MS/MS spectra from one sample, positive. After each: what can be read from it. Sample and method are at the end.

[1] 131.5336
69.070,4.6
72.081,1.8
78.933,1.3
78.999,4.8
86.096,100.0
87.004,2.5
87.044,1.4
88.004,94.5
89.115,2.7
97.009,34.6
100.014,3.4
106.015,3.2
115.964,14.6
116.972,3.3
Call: No confident match or formula. Observed at 430 s.

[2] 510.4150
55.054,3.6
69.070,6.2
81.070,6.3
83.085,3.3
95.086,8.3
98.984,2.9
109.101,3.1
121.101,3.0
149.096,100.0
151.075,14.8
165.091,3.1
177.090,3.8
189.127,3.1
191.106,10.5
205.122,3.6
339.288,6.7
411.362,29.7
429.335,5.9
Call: Tentative composition C30H56NO5+. Another ion of the same compound would help confirm this. Confidence 0.57. Observed at 470 s.
Annotated peaks: 429.335 C28H45O3+ loss of C2H11NO2 | 411.362 C29H47O+ loss of CH9NO4 | 339.288 C21H39O3+ loss of C9H17NO2 | 191.106 C12H15O2+ | 151.075 C9H11O2+ | 149.096 C10H13O+ | 95.086 C7H11+ | 81.070 C6H9+ | 69.070 C5H9+

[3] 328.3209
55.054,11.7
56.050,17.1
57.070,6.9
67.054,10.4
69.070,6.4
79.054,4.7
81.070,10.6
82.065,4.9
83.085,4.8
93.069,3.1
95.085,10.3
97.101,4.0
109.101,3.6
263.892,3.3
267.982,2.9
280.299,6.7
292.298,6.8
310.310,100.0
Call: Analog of SPB 17:1;O2; mass difference +42.0470, +C3H6. Ion C20H42NO2+, neutral C20H41NO2. Suggests C3H6 more (longer chain). The scaffold is a hypothesis. Observed at 428 s.
Annotated peaks: 310.310 C20H40NO+ loss of H2O | 280.299 C19H38N+ loss of CH4O2 | 109.101 C8H13+ | 97.101 C7H13+ | 95.085 C7H11+ | 93.069 C7H9+ | 83.085 C6H11+ | 82.065 C5H8N+ | 81.070 C6H9+ | 79.054 C6H7+ | 69.070 C5H9+ | 67.054 C5H7+ | 57.070 C4H9+ | 56.050 C3H6N+ | 55.054 C4H7+

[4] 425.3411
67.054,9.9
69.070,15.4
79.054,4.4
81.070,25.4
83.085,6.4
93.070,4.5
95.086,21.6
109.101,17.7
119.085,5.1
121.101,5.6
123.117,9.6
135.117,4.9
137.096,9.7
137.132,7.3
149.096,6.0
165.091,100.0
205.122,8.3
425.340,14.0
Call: Likely formula C29H44O2 ([M+H]+, ion C29H45O2+). Confidence 0.93. Observed at 454 s.
Annotated peaks: 425.340 C29H45O2+ (precursor) | 205.122 C13H17O2+ | 165.091 C10H13O2+ | 149.096 C10H13O+ | 137.132 C10H17+ | 137.096 C9H13O+ | 135.117 C10H15+ | 123.117 C9H15+ | 121.101 C9H13+ | 119.085 C9H11+ | 109.101 C8H13+ | 95.086 C7H11+ | 93.070 C7H9+ | 83.085 C6H11+ | 81.070 C6H9+ | 79.054 C6H7+ | 69.070 C5H9+ | 67.054 C5H7+
Ranked candidates for C29H44O2 [M+H]+: 0.53 alpha-Tocotrienol, CC(C)=CCCC(C)=CCCC(C)=CCCC1(C)CCc2c(C)c(O)c(C)c(C)c2O1 | 0.03 C=CC(=C(C)CCC=C(C)CCCC(C)C)C1(C)CCc2c(C)c(O)c(C)c(C)c2O1 | 0.44 not listed

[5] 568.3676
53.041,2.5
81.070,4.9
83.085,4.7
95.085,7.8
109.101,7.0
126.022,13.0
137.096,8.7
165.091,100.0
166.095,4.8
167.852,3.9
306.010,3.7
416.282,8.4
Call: Likely formula C31H53NO6S ([M+H]+, ion C31H54NO6S+). Confidence 0.94. Observed at 518 s.
Annotated peaks: 416.282 C22H42NO4S+ loss of C9H12O2 | 165.091 C10H13O2+ | 137.096 C9H13O+ | 126.022 C2H8NO3S+ | 109.101 C8H13+ | 95.085 C7H11+ | 83.085 C6H11+ | 81.070 C6H9+
Ranked candidates for C31H53NO6S [M+H]+: 0.19 Cc1c(C)c2c(c(C)c1O)CCC(C)(CCCC(C)CCCC(C)CCCC(C)C(=O)NCCS(=O)(=O)O)O2 (in silico) | 0.81 not listed

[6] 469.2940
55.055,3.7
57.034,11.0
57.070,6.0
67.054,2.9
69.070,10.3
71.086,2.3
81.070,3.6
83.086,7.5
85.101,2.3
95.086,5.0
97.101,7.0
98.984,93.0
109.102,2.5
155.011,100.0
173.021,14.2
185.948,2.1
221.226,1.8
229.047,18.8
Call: [M+H]+ of LPG O-16:1, C22H45O8P. Confidence 0.93. Observed at 485 s.
Annotated peaks: 229.047 C6H14O7P+ | 173.021 C3H10O6P+ | 155.011 C3H8O5P+ | 98.984 H4O4P+ | 97.101 C7H13+ | 95.086 C7H11+ | 83.086 C6H11+ | 69.070 C5H9+ | 57.070 C4H9+ | 57.034 C3H5O+

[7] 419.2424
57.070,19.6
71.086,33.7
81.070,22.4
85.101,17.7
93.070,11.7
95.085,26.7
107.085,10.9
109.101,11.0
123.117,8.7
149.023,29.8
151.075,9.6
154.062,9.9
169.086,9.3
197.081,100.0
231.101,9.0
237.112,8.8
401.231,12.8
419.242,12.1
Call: Tentative composition C24H35O6+. Confidence 0.71. Observed at 460 s.
Annotated peaks: 419.242 C24H35O6+ (precursor) | 401.231 C24H33O5+ loss of H2O | 237.112 C13H17O4+ loss of C11H18O2 | 231.101 C14H15O3+ loss of C10H20O3 | 197.081 C10H13O4+ | 169.086 C9H13O3+ | 151.075 C9H11O2+ | 149.023 C8H5O3+ | 123.117 C9H15+ | 109.101 C8H13+ | 107.085 C8H11+ | 95.085 C7H11+ | 93.070 C7H9+ | 85.101 C6H13+ | 81.070 C6H9+ | 71.086 C5H11+ | 57.070 C4H9+

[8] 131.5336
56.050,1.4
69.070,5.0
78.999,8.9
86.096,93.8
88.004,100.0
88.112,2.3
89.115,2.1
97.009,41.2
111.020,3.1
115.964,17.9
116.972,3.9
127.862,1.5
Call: Unassigned. Observed at 456 s.

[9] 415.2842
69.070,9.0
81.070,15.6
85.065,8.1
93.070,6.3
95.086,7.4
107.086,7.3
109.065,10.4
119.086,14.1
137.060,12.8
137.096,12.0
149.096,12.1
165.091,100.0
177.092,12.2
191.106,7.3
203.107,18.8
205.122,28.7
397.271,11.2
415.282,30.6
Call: Composition C26H39O4+; not identified further. Confidence 1.00. Observed at 461 s.
Annotated peaks: 415.282 C26H39O4+ (precursor) | 205.122 C13H17O2+ | 203.107 C13H15O2+ | 191.106 C12H15O2+ | 177.092 C11H13O2+ | 165.091 C10H13O2+ | 149.096 C10H13O+ | 137.096 C9H13O+ | 137.060 C8H9O2+ | 119.086 C9H11+ | 109.065 C7H9O+ | 107.086 C8H11+ | 95.086 C7H11+ | 93.070 C7H9+ | 85.065 C5H9O+ | 81.070 C6H9+ | 69.070 C5H9+

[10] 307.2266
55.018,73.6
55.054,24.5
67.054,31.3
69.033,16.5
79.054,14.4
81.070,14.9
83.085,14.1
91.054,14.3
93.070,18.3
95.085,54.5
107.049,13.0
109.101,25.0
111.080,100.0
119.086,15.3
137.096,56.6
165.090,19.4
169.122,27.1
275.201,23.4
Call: Composition C19H31O3+; not identified further. Confidence 1.00. Observed at 442 s.
Annotated peaks: 275.201 C18H27O2+ loss of CH4O | 169.122 C10H17O2+ loss of C9H14O | 165.090 C10H13O2+ loss of C9H18O | 137.096 C9H13O+ loss of C10H18O2 | 119.086 C9H11+ loss of C10H20O3 | 111.080 C7H11O+ loss of C12H20O2 | 109.101 C8H13+ loss of C11H18O3 | 107.049 C7H7O+ | 95.085 C7H11+ | 93.070 C7H9+ | 91.054 C7H7+ | 83.085 C6H11+ | 81.070 C6H9+ | 79.054 C6H7+ | 69.033 C4H5O+ | 67.054 C5H7+ | 55.054 C4H7+ | 55.018 C3H3O+
Ranked candidates for C19H30O3 [M+H]+: 0.15 methyl (E)-9-[(1E,3Z,6Z)-nona-1,3,6-trienoxy]non-8-enoate, CCC=CCC=CC=COC=CCCCCCCC(=O)OC | 0.04 CCC1=C(C=CCCCCCCCCC(=O)OC)CCC1=O | 0.81 not listed

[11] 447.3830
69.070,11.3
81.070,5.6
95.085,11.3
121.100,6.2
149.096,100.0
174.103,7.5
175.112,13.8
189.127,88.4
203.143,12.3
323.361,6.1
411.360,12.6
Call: Likely formula C29H50O3 ([M+H]+, ion C29H51O3+). Likely class: Prenol lipids. Confidence 0.85. Observed at 443 s.
Annotated peaks: 411.360 C29H47O+ loss of 2 H2O | 203.143 C14H19O+ | 189.127 C13H17O+ | 175.112 C12H15O+ | 149.096 C10H13O+ | 121.100 C9H13+ | 95.085 C7H11+ | 81.070 C6H9+ | 69.070 C5H9+
Ranked candidates for C29H50O3 [M+H]+: 0.30 Tocopherylquinone, CC1=C(C)C(=O)C(CCC(C)(O)CCCC(C)CCCC(C)CCCC(C)C)=C(C)C1=O | 0.08 Cc1c(C)c2c(c(C)c1O)CCC(C)(CCCC(C)CCCC(C)CCCC(C)(C)O)O2 | 0.03 Cc1c(C)c2c(c(C)c1O)CCC(C)(CCCC(C)CCCC(C)CCC(O)C(C)C)O2 | 0.03 Cc1cc(C)c2c(c1C)OC(C)(CCCC(C)CCCC(C)(O)CCCC(C)(C)O)CC2 (in silico) | 0.56 not listed

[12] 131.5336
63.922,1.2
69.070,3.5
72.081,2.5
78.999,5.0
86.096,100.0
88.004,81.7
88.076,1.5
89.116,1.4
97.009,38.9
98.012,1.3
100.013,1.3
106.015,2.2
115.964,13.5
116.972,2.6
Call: No confident match or formula. Observed at 421 s.

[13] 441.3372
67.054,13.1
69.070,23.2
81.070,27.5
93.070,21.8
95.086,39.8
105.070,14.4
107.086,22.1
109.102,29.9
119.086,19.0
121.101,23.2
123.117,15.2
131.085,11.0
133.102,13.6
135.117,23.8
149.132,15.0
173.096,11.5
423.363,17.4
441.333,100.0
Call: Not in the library, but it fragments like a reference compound (C=C(C)C1CCC2(COC(C)=O)CCC3(C)C(CCC4C5(C)CCC(=O)C(C)(C)C5CCC43C)C12) offset by -42.0470 = -C3H6. Likely C29H44O3, observed as [M+H]+. Treat the relationship as a lead only. Observed at 517 s.
Annotated peaks: 441.333 C29H45O3+ (precursor) | 149.132 C11H17+ | 135.117 C10H15+ | 133.102 C10H13+ | 131.085 C10H11+ | 123.117 C9H15+ | 121.101 C9H13+ | 119.086 C9H11+ | 109.102 C8H13+ | 107.086 C8H11+ | 105.070 C8H9+ | 95.086 C7H11+ | 93.070 C7H9+ | 81.070 C6H9+ | 69.070 C5H9+ | 67.054 C5H7+

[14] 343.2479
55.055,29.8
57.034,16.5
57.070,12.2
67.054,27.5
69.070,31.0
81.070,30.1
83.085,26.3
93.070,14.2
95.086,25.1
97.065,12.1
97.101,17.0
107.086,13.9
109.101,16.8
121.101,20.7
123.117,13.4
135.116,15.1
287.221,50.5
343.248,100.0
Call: Composition C19H35O5+; not identified further. Confidence 1.00. Observed at 403 s.
Annotated peaks: 343.248 C19H35O5+ (precursor) | 287.221 C16H31O4+ loss of C3H4O | 135.116 C10H15+ | 123.117 C9H15+ | 121.101 C9H13+ | 109.101 C8H13+ | 107.086 C8H11+ | 97.101 C7H13+ | 97.065 C6H9O+ | 95.086 C7H11+ | 93.070 C7H9+ | 83.085 C6H11+ | 81.070 C6H9+ | 69.070 C5H9+ | 67.054 C5H7+ | 57.070 C4H9+ | 57.034 C3H5O+ | 55.055 C4H7+

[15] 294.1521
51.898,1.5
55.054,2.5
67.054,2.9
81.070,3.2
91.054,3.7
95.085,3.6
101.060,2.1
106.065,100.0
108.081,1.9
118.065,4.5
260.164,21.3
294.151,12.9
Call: Likely formula C16H23NO2S ([M+H]+, ion C16H24NO2S+). Confidence 0.91. Observed at 413 s.
Annotated peaks: 294.151 C16H24NO2S+ (precursor) | 260.164 C16H22NO2+ loss of H2S | 118.065 C8H8N+ loss of C8H16O2S | 106.065 C7H8N+ loss of C9H16O2S

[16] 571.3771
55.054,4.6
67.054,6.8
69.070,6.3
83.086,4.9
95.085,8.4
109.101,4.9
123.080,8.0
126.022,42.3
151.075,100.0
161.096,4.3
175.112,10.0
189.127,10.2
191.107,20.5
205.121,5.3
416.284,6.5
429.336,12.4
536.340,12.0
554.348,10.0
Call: Likely formula C30H51NO6S ([M+NH4]+, ion C30H55N2O6S+). Likely class: Prenol lipids. Confidence 0.99. Observed at 444 s.
Annotated peaks: 554.348 C30H52NO6S+ loss of NH3 | 536.340 C30H50NO5S+ loss of H2O + NH3 | 429.336 C28H45O3+ loss of C2H10N2O3S | 416.284 C22H42NO4S+ loss of C8H13NO2 | 191.107 C12H15O2+ | 189.127 C13H17O+ | 175.112 C12H15O+ | 161.096 C11H13O+ | 151.075 C9H11O2+ | 126.022 C2H8NO3S+ | 123.080 C8H11O+ | 109.101 C8H13+ | 95.085 C7H11+ | 83.086 C6H11+ | 69.070 C5H9+ | 67.054 C5H7+ | 55.054 C4H7+
Ranked candidates for C30H51NO6S [M+NH4]+: 0.20 Cc1c(O)cc2c(c1C)OC(C)(CCCC(C)CCCC(C)CCCC(C)C(=O)NCCS(=O)(=O)O)CC2 (in silico) | 0.80 not listed

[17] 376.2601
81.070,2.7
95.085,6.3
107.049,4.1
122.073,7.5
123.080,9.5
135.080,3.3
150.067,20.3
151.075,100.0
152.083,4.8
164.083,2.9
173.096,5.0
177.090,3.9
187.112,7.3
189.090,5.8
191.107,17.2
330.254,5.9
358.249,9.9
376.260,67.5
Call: Likely formula C21H33N3O3 ([M+H]+, ion C21H34N3O3+). Confidence 0.71. Observed at 466 s.
Annotated peaks: 376.260 C21H34N3O3+ (precursor) | 358.249 C21H32N3O2+ loss of H2O | 330.254 C20H32N3O+ loss of CH2O2 | 191.107 C12H15O2+ loss of C9H19N3O | 189.090 C12H13O2+ loss of C9H21N3O | 187.112 C13H15O+ loss of C8H19N3O2 | 173.096 C12H13O+ | 151.075 C9H11O2+ | 150.067 C9H10O2+• | 123.080 C8H11O+ | 107.049 C7H7O+ | 95.085 C7H11+

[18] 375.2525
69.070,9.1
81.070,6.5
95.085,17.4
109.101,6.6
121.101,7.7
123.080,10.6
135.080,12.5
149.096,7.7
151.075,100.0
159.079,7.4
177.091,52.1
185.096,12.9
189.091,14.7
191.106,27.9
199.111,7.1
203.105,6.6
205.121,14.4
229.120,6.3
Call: Composition C23H35O4+; not identified further. Confidence 1.00. Observed at 467 s.
Annotated peaks: 205.121 C13H17O2+ loss of C10H18O2 | 191.106 C12H15O2+ loss of C11H20O2 | 189.091 C12H13O2+ loss of C11H22O2 | 185.096 C13H13O+ loss of C10H22O3 | 177.091 C11H13O2+ loss of C12H22O2 | 151.075 C9H11O2+ | 149.096 C10H13O+ | 135.080 C9H11O+ | 123.080 C8H11O+ | 121.101 C9H13+ | 109.101 C8H13+ | 95.085 C7H11+ | 81.070 C6H9+ | 69.070 C5H9+

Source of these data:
Organism or sample type: Mus musculus
Instrument: Q Exactive
Study: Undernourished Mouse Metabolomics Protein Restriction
